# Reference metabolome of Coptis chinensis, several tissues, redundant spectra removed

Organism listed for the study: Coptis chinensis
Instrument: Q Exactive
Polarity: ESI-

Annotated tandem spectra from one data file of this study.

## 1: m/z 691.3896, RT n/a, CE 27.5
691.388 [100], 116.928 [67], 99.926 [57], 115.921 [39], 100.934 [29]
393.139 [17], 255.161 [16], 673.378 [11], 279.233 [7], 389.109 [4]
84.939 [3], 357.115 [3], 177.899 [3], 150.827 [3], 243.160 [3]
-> No annotation.

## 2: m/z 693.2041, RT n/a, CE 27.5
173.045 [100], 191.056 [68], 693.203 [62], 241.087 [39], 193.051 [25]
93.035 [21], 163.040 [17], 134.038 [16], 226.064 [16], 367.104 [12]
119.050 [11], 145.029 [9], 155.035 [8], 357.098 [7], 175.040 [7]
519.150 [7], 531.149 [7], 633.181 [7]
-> Likely formula C32H38O17 ([M-H]-, ion C32H37O17-).
Fragment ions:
  693.203: C32H37O17- (precursor)
  633.181: C30H33O15-
  531.149: C26H27O12-
  519.150: C25H27O12-
  367.104: C17H19O9-
  357.098: C19H17O7-
  241.087: C15H13O3-
  226.064: C14H10O3-•
  193.051: C10H9O4-
  191.056: C7H11O6-
  175.040: C10H7O3-
  173.045: C7H9O5-
  163.040: C9H7O3-
  155.035: C7H7O4-
  145.029: C9H5O2-
  134.038: C8H6O2-•
  119.050: C8H7O-
  93.035: C6H5O-

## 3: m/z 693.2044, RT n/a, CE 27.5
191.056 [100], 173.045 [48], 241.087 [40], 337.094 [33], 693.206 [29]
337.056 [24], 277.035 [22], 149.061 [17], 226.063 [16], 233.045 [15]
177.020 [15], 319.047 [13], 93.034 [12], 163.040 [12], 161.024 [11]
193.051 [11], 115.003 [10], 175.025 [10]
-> Likely formula C32H38O17 ([M-H]-, ion C32H37O17-).
Fragment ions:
  693.206: C32H37O17- (precursor)
  337.094: C16H17O8-
  337.056: C15H13O9-
  319.047: C15H11O8-
  277.035: C13H9O7-
  241.087: C15H13O3-
  233.045: C12H9O5-
  226.063: C14H10O3-•
  193.051: C10H9O4-
  191.056: C7H11O6-
  177.020: C9H5O4-
  175.025: C6H7O6-
  173.045: C7H9O5-
  163.040: C9H7O3-
  161.024: C9H5O3-
  149.061: C9H9O2-
  115.003: C4H3O4-
  93.034: C6H5O-

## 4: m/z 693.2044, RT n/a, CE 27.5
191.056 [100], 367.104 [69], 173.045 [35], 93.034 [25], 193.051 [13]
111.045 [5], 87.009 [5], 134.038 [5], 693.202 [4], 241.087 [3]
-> Likely formula C32H38O17 ([M-H]-, ion C32H37O17-). Class: Organooxygen compounds.
Fragment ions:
  693.202: C32H37O17- (precursor)
  367.104: C17H19O9-
  193.051: C10H9O4-
  191.056: C7H11O6-
  173.045: C7H9O5-
  111.045: C6H7O2-
  93.034: C6H5O-
  87.009: C3H3O3-

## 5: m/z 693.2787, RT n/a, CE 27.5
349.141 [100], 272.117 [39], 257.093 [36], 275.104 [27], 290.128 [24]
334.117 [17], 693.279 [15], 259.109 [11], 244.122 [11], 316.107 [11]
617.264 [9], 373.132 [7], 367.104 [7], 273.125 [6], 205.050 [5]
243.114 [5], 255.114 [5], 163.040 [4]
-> Unassigned.

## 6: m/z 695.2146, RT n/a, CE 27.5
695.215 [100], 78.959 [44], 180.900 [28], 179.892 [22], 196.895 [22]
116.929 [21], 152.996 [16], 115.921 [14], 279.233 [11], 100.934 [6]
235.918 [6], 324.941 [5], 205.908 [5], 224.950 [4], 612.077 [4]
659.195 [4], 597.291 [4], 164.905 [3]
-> No annotation.

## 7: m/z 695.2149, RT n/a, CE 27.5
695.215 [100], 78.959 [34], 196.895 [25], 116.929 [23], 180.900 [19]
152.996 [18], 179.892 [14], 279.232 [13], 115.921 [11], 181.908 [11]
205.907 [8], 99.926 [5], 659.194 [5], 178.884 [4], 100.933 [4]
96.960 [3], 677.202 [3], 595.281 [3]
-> Unknown.

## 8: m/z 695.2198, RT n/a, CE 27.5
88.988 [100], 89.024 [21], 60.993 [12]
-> Level 4: C32H40O17 | [M-H]-.
Fragment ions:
  89.024: C3H5O3-
  88.988: C2HO4-
  60.993: CHO3-

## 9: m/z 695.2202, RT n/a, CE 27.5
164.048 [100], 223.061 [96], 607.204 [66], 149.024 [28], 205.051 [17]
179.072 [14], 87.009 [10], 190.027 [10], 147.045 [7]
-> Ion formula C32H39O17-; adduct and structure open.
Fragment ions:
  607.204: C29H35O14-
  223.061: C11H11O5-
  205.051: C11H9O4-
  179.072: C10H11O3-
  164.048: C9H8O3-•
  149.024: C8H5O3-
  147.045: C9H7O2-
  87.009: C3H3O3-

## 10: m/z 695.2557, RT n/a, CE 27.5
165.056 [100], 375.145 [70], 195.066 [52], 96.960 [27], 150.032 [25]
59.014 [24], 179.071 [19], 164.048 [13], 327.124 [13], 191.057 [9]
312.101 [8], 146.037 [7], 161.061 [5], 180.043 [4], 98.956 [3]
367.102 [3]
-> Ion formula C33H43O16-; adduct and structure open.
Fragment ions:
  375.145: C20H23O7-
  327.124: C19H19O5-
  195.066: C10H11O4-
  191.057: C7H11O6-
  179.071: C10H11O3-
  165.056: C9H9O3-
  164.048: C9H8O3-•
  161.061: C10H9O2-
  150.032: C8H6O3-•
  59.014: C2H3O2-

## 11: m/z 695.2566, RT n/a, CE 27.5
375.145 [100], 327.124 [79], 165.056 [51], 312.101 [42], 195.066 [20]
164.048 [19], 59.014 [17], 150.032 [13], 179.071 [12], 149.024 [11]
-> Ion formula C33H43O16-; adduct and structure open.
Fragment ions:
  375.145: C20H23O7-
  327.124: C19H19O5-
  312.101: C18H16O5-•
  195.066: C10H11O4-
  179.071: C10H11O3-
  165.056: C9H9O3-
  164.048: C9H8O3-•
  150.032: C8H6O3-•
  149.024: C8H5O3-
  59.014: C2H3O2-

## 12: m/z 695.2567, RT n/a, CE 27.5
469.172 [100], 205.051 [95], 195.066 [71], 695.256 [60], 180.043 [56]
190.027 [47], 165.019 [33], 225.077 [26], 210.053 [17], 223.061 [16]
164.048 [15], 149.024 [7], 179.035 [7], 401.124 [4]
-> Ion formula C33H43O16-; adduct and structure open.
Fragment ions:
  695.256: C33H43O16- (precursor)
  469.172: C22H29O11-
  401.124: C21H21O8-
  225.077: C11H13O5-
  223.061: C11H11O5-
  210.053: C10H10O5-•
  205.051: C11H9O4-
  195.066: C10H11O4-
  190.027: C10H6O4-•
  180.043: C9H8O4-•
  179.035: C9H7O4-
  165.019: C8H5O4-
  164.048: C9H8O3-•
  149.024: C8H5O3-

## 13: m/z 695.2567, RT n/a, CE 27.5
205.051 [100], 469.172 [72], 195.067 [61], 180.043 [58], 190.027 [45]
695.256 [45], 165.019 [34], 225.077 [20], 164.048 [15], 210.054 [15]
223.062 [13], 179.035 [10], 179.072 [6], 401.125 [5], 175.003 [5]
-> Ion formula C33H43O16-; adduct and structure open.
Fragment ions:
  695.256: C33H43O16- (precursor)
  469.172: C22H29O11-
  401.125: C21H21O8-
  225.077: C11H13O5-
  223.062: C11H11O5-
  210.054: C10H10O5-•
  205.051: C11H9O4-
  195.067: C10H11O4-
  190.027: C10H6O4-•
  180.043: C9H8O4-•
  179.072: C10H11O3-
  179.035: C9H7O4-
  165.019: C8H5O4-
  164.048: C9H8O3-•

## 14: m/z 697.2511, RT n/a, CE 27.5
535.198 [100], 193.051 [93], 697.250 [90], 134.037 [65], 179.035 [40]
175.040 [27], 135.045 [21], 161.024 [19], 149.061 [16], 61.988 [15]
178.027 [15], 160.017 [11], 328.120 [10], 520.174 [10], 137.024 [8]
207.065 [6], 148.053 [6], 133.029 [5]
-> Ion formula C36H41O14-; adduct and structure open.
Fragment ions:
  697.250: C36H41O14- (precursor)
  535.198: C30H31O9-
  520.174: C29H28O9-•
  193.051: C10H9O4-
  179.035: C9H7O4-
  178.027: C9H6O4-•
  175.040: C10H7O3-
  161.024: C9H5O3-
  149.061: C9H9O2-
  137.024: C7H5O3-
  135.045: C8H7O2-
  134.037: C8H6O2-•
  133.029: C8H5O2-

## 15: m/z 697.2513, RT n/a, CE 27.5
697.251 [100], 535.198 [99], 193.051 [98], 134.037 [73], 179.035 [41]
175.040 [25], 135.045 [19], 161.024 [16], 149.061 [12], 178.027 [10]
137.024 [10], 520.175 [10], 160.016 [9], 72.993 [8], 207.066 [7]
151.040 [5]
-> Likely formula C36H42O14 ([M-H]-, ion C36H41O14-).
Fragment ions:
  697.251: C36H41O14- (precursor)
  535.198: C30H31O9-
  207.066: C11H11O4-
  193.051: C10H9O4-
  179.035: C9H7O4-
  178.027: C9H6O4-•
  175.040: C10H7O3-
  161.024: C9H5O3-
  151.040: C8H7O3-
  149.061: C9H9O2-
  137.024: C7H5O3-
  135.045: C8H7O2-
  134.037: C8H6O2-•
  72.993: C2HO3-

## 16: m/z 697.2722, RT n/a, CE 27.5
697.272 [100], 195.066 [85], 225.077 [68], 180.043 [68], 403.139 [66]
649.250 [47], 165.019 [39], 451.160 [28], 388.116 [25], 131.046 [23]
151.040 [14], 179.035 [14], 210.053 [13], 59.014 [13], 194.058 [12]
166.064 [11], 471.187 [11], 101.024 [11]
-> Likely formula C33H46O16 ([M-H]-, ion C33H45O16-). Class: Lignan glycosides.
Fragment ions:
  697.272: C33H45O16- (precursor)
  649.250: C32H41O14-
  471.187: C22H31O11-
  451.160: C22H27O10-
  403.139: C21H23O8-
  388.116: C20H20O8-•
  225.077: C11H13O5-
  210.053: C10H10O5-•
  195.066: C10H11O4-
  194.058: C10H10O4-•
  180.043: C9H8O4-•
  179.035: C9H7O4-
  166.064: C9H10O3-•
  165.019: C8H5O4-
  151.040: C8H7O3-
  101.024: C4H5O3-
  59.014: C2H3O2-

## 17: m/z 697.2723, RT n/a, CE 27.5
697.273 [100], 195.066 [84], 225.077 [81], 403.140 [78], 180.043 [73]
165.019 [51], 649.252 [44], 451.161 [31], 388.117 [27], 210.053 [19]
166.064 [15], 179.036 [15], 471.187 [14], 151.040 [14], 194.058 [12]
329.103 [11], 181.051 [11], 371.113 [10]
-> Likely formula C33H46O16 ([M-H]-, ion C33H45O16-).
Fragment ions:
  697.273: C33H45O16- (precursor)
  649.252: C32H41O14-
  471.187: C22H31O11-
  451.161: C22H27O10-
  403.140: C21H23O8-
  388.117: C20H20O8-•
  371.113: C20H19O7-
  329.103: C18H17O6-
  225.077: C11H13O5-
  210.053: C10H10O5-•
  195.066: C10H11O4-
  194.058: C10H10O4-•
  181.051: C9H9O4-
  180.043: C9H8O4-•
  179.036: C9H7O4-
  166.064: C9H10O3-•
  165.019: C8H5O4-
  151.040: C8H7O3-

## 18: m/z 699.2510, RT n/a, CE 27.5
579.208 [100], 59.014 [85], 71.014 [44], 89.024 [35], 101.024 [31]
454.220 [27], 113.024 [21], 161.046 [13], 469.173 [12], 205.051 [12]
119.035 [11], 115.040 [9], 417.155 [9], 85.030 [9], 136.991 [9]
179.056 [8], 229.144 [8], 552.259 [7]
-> Ion formula C32H43O17-; adduct and structure open.
Fragment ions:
  579.208: C28H35O13-
  469.173: C22H29O11-
  454.220: C23H34O9-•
  417.155: C22H25O8-
  229.144: C12H21O4-
  205.051: C11H9O4-
  179.056: C6H11O6-
  161.046: C6H9O5-
  119.035: C4H7O4-
  115.040: C5H7O3-
  113.024: C5H5O3-
  101.024: C4H5O3-
  89.024: C3H5O3-
  85.030: C4H5O2-
  71.014: C3H3O2-
  59.014: C2H3O2-

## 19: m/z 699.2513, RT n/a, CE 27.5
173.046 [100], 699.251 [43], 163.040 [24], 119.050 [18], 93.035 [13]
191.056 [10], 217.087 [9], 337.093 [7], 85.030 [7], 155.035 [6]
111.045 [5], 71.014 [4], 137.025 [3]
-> Tentative composition C32H43O17-.
Fragment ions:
  699.251: C32H43O17- (precursor)
  337.093: C16H17O8-
  217.087: C13H13O3-
  191.056: C7H11O6-
  173.046: C7H9O5-
  163.040: C9H7O3-
  155.035: C7H7O4-
  119.050: C8H7O-
  111.045: C6H7O2-
  93.035: C6H5O-
  85.030: C4H5O2-
  71.014: C3H3O2-

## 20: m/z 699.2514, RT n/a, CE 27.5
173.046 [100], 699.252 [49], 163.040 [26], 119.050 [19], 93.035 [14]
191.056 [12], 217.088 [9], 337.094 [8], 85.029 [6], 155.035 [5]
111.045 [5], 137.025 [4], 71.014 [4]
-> Tentative composition C32H43O17-.
Fragment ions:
  699.252: C32H43O17- (precursor)
  337.094: C16H17O8-
  217.088: C13H13O3-
  191.056: C7H11O6-
  173.046: C7H9O5-
  163.040: C9H7O3-
  155.035: C7H7O4-
  137.025: C7H5O3-
  119.050: C8H7O-
  111.045: C6H7O2-
  93.035: C6H5O-
  85.029: C4H5O2-

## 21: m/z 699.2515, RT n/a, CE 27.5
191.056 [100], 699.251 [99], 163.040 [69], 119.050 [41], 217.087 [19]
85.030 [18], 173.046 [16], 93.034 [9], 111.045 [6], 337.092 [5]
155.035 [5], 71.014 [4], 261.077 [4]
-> Tentative composition C32H43O17-.
Fragment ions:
  699.251: C32H43O17- (precursor)
  337.092: C16H17O8-
  217.087: C13H13O3-
  191.056: C7H11O6-
  173.046: C7H9O5-
  163.040: C9H7O3-
  155.035: C7H7O4-
  119.050: C8H7O-
  111.045: C6H7O2-
  93.034: C6H5O-
  85.030: C4H5O2-
  71.014: C3H3O2-

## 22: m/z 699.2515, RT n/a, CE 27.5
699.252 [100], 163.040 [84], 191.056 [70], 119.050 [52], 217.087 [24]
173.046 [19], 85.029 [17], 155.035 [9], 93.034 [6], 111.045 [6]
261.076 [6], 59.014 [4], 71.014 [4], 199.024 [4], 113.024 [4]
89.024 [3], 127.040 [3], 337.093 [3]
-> Tentative composition C32H43O17-.
Fragment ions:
  699.252: C32H43O17- (precursor)
  261.076: C14H13O5-
  217.087: C13H13O3-
  199.024: C8H7O6-
  191.056: C7H11O6-
  173.046: C7H9O5-
  163.040: C9H7O3-
  155.035: C7H7O4-
  119.050: C8H7O-
  113.024: C5H5O3-
  111.045: C6H7O2-
  93.034: C6H5O-
  85.029: C4H5O2-
  71.014: C3H3O2-
  59.014: C2H3O2-

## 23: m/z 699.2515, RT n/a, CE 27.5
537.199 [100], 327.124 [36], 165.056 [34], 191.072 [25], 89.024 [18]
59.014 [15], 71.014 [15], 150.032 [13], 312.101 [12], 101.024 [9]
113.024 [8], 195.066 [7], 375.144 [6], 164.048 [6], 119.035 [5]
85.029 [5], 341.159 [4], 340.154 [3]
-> Likely formula C32H44O17 ([M-H]-, ion C32H43O17-).
Fragment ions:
  537.199: C26H33O12-
  375.144: C20H23O7-
  327.124: C19H19O5-
  312.101: C18H16O5-•
  195.066: C10H11O4-
  191.072: C11H11O3-
  165.056: C9H9O3-
  150.032: C8H6O3-•
  119.035: C4H7O4-
  113.024: C5H5O3-
  101.024: C4H5O3-
  89.024: C3H5O3-
  85.029: C4H5O2-
  71.014: C3H3O2-
  59.014: C2H3O2-

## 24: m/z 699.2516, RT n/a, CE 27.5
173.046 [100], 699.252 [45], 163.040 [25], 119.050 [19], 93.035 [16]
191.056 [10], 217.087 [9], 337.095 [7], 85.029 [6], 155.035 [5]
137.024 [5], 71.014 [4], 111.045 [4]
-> Tentative composition C32H43O17-.
Fragment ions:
  699.252: C32H43O17- (precursor)
  217.087: C13H13O3-
  191.056: C7H11O6-
  173.046: C7H9O5-
  163.040: C9H7O3-
  155.035: C7H7O4-
  137.024: C7H5O3-
  119.050: C8H7O-
  93.035: C6H5O-
  85.029: C4H5O2-

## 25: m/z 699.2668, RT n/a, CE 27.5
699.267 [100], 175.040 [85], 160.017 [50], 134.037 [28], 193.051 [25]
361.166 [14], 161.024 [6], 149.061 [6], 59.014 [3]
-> Likely formula C36H44O14 ([M-H]-, ion C36H43O14-).
Fragment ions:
  699.267: C36H43O14- (precursor)
  361.166: C20H25O6-
  193.051: C10H9O4-
  175.040: C10H7O3-
  161.024: C9H5O3-
  149.061: C9H9O2-
  134.037: C8H6O2-•

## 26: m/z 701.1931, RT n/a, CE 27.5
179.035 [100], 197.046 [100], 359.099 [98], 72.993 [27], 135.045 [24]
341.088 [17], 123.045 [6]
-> Likely formula C30H38O19 ([M-H]-, ion C30H37O19-).
Fragment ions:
  359.099: C15H19O10-
  341.088: C15H17O9-
  197.046: C9H9O5-
  179.035: C9H7O4-
  135.045: C8H7O2-
  123.045: C7H7O2-
  72.993: C2HO3-

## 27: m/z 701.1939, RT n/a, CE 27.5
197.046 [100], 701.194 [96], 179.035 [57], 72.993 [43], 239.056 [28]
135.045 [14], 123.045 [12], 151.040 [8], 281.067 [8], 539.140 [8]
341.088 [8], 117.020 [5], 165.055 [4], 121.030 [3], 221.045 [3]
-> Likely formula C30H38O19 ([M-H]-, ion C30H37O19-).
Fragment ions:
  701.194: C30H37O19- (precursor)
  539.140: C24H27O14-
  341.088: C15H17O9-
  281.067: C13H13O7-
  239.056: C11H11O6-
  197.046: C9H9O5-
  179.035: C9H7O4-
  165.055: C9H9O3-
  151.040: C8H7O3-
  135.045: C8H7O2-
  123.045: C7H7O2-
  117.020: C4H5O4-
  72.993: C2HO3-

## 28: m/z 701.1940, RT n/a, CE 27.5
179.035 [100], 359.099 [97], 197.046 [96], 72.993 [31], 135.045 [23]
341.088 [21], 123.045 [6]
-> Ion formula C30H37O19-; adduct and structure open.
Fragment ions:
  359.099: C15H19O10-
  341.088: C15H17O9-
  197.046: C9H9O5-
  179.035: C9H7O4-
  135.045: C8H7O2-
  123.045: C7H7O2-
  72.993: C2HO3-

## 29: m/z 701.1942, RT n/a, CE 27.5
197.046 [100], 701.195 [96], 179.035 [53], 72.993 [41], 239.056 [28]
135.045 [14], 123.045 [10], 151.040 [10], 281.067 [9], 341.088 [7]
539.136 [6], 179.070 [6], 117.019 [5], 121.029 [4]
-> Likely formula C30H38O19 ([M-H]-, ion C30H37O19-).
Fragment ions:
  701.195: C30H37O19- (precursor)
  341.088: C15H17O9-
  281.067: C13H13O7-
  239.056: C11H11O6-
  197.046: C9H9O5-
  179.035: C9H7O4-
  151.040: C8H7O3-
  135.045: C8H7O2-
  123.045: C7H7O2-
  117.019: C4H5O4-
  72.993: C2HO3-
